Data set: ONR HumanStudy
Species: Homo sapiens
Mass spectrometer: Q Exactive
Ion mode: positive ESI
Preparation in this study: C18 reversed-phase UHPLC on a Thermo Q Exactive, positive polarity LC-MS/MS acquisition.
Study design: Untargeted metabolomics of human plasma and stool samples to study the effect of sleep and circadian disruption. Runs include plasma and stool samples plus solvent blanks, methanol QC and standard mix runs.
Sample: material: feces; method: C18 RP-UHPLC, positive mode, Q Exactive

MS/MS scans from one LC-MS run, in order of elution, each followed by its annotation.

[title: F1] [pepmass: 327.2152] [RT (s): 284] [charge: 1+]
• 95.085 = 100 "C7H11+"
• 81.070 = 76 "C6H9+"
• 109.101 = 75 "C8H13+"
• 83.086 = 70 "C6H11+"
• 125.096 = 69
• 67.054 = 59 "C5H7+"
• 107.086 = 57 "C8H11+"
• 93.070 = 56 "C7H9+"
• 71.086 = 52 "C5H11+"
• 293.210 = 50
• 97.101 = 47 "C7H13+"
• 99.080 = 47 "C6H11O+"
• 69.070 = 46 "C5H9+"
• 119.086 = 44 "C9H11+"
• 245.069 = 42
• 57.070 = 41 "C4H9+"
• 111.080 = 41
• 121.101 = 39
END
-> Level 3: related to FA 18:3;O, with +O2 (+31.9898 Da). 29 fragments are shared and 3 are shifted. Likely C18H30O5, observed as [M+H]+. The scaffold is a hypothesis.

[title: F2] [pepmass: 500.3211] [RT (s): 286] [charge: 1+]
• 293.210 = 100 "C18H29O3+"
• 195.102 = 90 "C11H15O3+"
• 125.096 = 87
• 87.055 = 82
• 151.112 = 72 "C10H15O+"
• 119.086 = 67 "C9H11+"
• 295.190 = 64 "C17H27O4+"
• 95.086 = 57 "C7H11+"
• 183.102 = 56 "C10H15O3+"
• 107.085 = 53 "C8H11+"
• 167.107 = 52 "C10H15O2+"
• 277.184 = 51
• 153.091 = 50 "C9H13O2+"
• 93.070 = 48 "C7H9+"
• 81.070 = 47 "C6H9+"
• 109.101 = 44 "C8H13+"
• 99.080 = 40 "C6H11O+"
• 149.098 = 39
END
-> Composition C26H46NO8+; not identified further.

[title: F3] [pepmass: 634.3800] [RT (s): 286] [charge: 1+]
• 227.128 = 100 "C12H19O4+"
• 125.096 = 88
• 189.112 = 64 "C9H17O4+"
• 97.101 = 50 "C7H13+"
• 119.086 = 49 "C9H11+"
• 107.087 = 37 "C8H11+"
• 95.085 = 36 "C7H11+"
• 81.070 = 33 "C6H9+"
• 249.110 = 32 "C14H17O4+"
• 245.142 = 30
• 121.101 = 28
• 93.070 = 27 "C7H9+"
• 67.055 = 27 "C5H7+"
• 149.098 = 26
• 153.093 = 26
• 123.082 = 25
• 55.055 = 25 "C4H7+"
• 109.102 = 25 "C8H13+"
END
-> Composition C31H56NO12+; not identified further.

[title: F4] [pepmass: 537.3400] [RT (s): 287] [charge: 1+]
• 124.087 = 100
• 125.096 = 94
• 119.086 = 81 "C9H11+"
• 107.085 = 68 "C8H11+"
• 227.128 = 67 "C12H19O4+"
• 97.101 = 60 "C7H13+"
• 189.113 = 54 "C9H17O4+"
• 95.086 = 53 "C7H11+"
• 109.101 = 48 "C8H13+"
• 275.204 = 47
• 149.096 = 46
• 93.070 = 42 "C7H9+"
• 133.101 = 41 "C10H13+"
• 81.070 = 41 "C6H9+"
• 125.072 = 39
• 135.081 = 38
• 83.086 = 36 "C6H11+"
• 123.081 = 35
END
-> Composition C30H49O8+; not identified further.

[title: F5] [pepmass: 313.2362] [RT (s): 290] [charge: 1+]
• 125.096 = 100
• 95.085 = 78 "C7H11+"
• 81.070 = 69 "C6H9+"
• 109.102 = 64 "C8H13+"
• 277.215 = 52 "C18H29O2+"
• 67.055 = 50 "C5H7+"
• 121.101 = 46
• 295.231 = 39
• 279.231 = 38
• 97.101 = 38 "C7H13+"
• 107.086 = 37 "C8H11+"
• 69.070 = 36 "C5H9+"
• 93.071 = 34 "C7H9+"
• 83.086 = 33 "C6H11+"
• 123.117 = 29 "C9H15+"
• 99.081 = 27 "C6H11O+"
• 71.086 = 27 "C5H11+"
• 147.117 = 27 "C11H15+"
END
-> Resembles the [M+H-H2O]+ spectrum of FA 18:2;O (m/z 279.2319); the precursor differs by +H2O2. 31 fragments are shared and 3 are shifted. Ion formula C18H33O4+. Reads as two hydroxyls across a double bond. The formula is firmer than the structure.

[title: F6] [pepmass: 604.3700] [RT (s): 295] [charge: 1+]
• 227.127 = 100 "C12H19O4+"
• 125.096 = 66
• 189.112 = 45 "C9H17O4+"
• 97.101 = 34 "C7H13+"
• 213.112 = 30 "C11H17O4+"
• 399.238 = 26 "C21H35O7+"
• 109.101 = 26 "C8H13+"
• 245.138 = 26 "C12H21O5+"
• 83.086 = 25 "C6H11+"
• 107.085 = 23 "C8H11+"
• 81.070 = 22 "C6H9+"
• 95.085 = 20 "C7H11+"
• 154.088 = 18
• 111.080 = 16 "C7H11O+"
• 67.055 = 16 "C5H7+"
• 153.091 = 15 "C9H13O2+"
• 93.070 = 15 "C7H9+"
• 569.330 = 15 "C30H49O10+"
END
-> Ion C30H54NO11+, likely [M+NH4]+ of C30H50O11; structure open.

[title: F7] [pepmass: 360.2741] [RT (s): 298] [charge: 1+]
• 106.050 = 100 "C3H8NO3+"
• 60.045 = 40 "C2H6NO+"
• 88.039 = 12 "C3H6NO2+"
• 125.098 = 6
• 95.085 = 6 "C7H11+"
• 109.101 = 6 "C8H13+"
• 81.070 = 5 "C6H9+"
• 69.070 = 4 "C5H9+"
• 107.085 = 4 "C8H11+"
• 189.112 = 4 "C9H17O4+"
• 121.101 = 4
• 99.080 = 4
• 97.101 = 4
• 93.070 = 4
• 71.086 = 4
• 173.119 = 3
• 107.053 = 3
• 327.251 = 3
END
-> Ion C19H38NO5+, likely [M+H]+ of C19H37NO5; structure open.
Candidates for C19H37NO5 [M+H]+, with the chance of each: O=C(CCCCCCCCCCCCCCCO)NC(CO)C(=O)O (in silico) (0.10); 3-hydroxyhexadecanoyl serine, CCCCCCCCCCCCCC(O)CC(=O)NC(CO)C(=O)O (in silico) (0.04); other (0.86)

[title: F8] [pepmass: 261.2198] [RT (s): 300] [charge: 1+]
• 261.220 = 100 "C18H29O+ (precursor)"
• 93.070 = 67 "C7H9+"
• 107.085 = 50 "C8H11+"
• 121.101 = 48
• 81.070 = 44 "C6H9+"
• 95.085 = 42 "C7H11+"
• 243.210 = 41 "C18H27+"
• 135.117 = 38 "C10H15+"
• 79.054 = 35 "C6H7+"
• 149.132 = 29 "C11H17+"
• 67.054 = 26 "C5H7+"
• 163.148 = 24 "C12H19+"
• 131.085 = 20 "C10H11+"
• 109.101 = 19 "C8H13+"
• 133.101 = 17 "C10H13+"
• 147.117 = 17 "C11H15+"
• 119.086 = 16 "C9H11+"
• 145.101 = 16 "C11H13+"
END
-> Composition C18H29O+; not identified further.

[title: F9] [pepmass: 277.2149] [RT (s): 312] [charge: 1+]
• 277.215 = 100 "C18H29O2+ (precursor)"
• 93.070 = 97 "C7H9+"
• 81.070 = 82 "C6H9+"
• 95.085 = 73 "C7H11+"
• 135.117 = 63 "C10H15+"
• 107.085 = 62 "C8H11+"
• 121.101 = 55
• 67.054 = 54 "C5H7+"
• 79.054 = 44 "C6H7+"
• 179.143 = 40 "C12H19O+"
• 71.086 = 31 "C5H11+"
• 109.101 = 31 "C8H13+"
• 149.132 = 30 "C11H17+"
• 99.080 = 25 "C6H11O+"
• 119.086 = 25 "C9H11+"
• 161.132 = 23 "C12H17+"
• 105.070 = 23 "C8H9+"
• 69.070 = 22 "C5H9+"
END
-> Composition C18H29O2+; not identified further.

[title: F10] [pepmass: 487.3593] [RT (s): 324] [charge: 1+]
• 487.361 = 100 "C25H52NaO7+ (precursor)"
• 95.049 = 19 "C6H7O+"
• 153.091 = 10 "C9H13O2+"
• 95.085 = 9 "C7H11+"
• 81.070 = 9 "C6H9+"
• 111.080 = 7 "C7H11O+"
• 109.101 = 7 "C8H13+"
• 71.086 = 6 "C5H11+"
• 125.096 = 6
• 107.085 = 5 "C8H11+"
• 99.080 = 5 "C6H11O+"
• 93.070 = 5 "C7H9+"
• 83.085 = 5 "C6H11+"
• 97.101 = 5 "C7H13+"
• 121.101 = 5
• 69.070 = 5 "C5H9+"
• 67.055 = 4 "C5H7+"
• 135.080 = 4
END
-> Ion C25H52NaO7+, likely [M+Na]+ of C25H52O7; structure open. This ion alone may not settle the call.

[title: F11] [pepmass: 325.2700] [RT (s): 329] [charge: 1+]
• 81.070 = 100 "C6H9+"
• 95.085 = 92 "C7H11+"
• 307.262 = 71 "C20H35O2+"
• 109.101 = 62 "C8H13+"
• 83.086 = 58 "C6H11+"
• 69.070 = 52 "C5H9+"
• 57.070 = 50 "C4H9+"
• 97.101 = 50 "C7H13+"
• 67.054 = 50 "C5H7+"
• 121.101 = 40
• 71.086 = 38 "C5H11+"
• 123.117 = 31 "C9H15+"
• 107.085 = 29 "C8H11+"
• 135.117 = 29 "C10H15+"
• 93.070 = 28 "C7H9+"
• 261.894 = 23
• 85.101 = 22 "C6H13+"
• 97.065 = 22 "C6H9O+"
END
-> Composition C20H37O3+; not identified further.

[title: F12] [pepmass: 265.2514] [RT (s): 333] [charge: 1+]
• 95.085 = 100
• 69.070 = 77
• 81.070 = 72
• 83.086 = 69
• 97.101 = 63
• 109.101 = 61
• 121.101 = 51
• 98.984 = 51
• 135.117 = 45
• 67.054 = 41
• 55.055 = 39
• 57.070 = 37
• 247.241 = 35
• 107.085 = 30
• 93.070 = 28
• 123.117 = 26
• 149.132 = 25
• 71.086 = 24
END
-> Unknown.
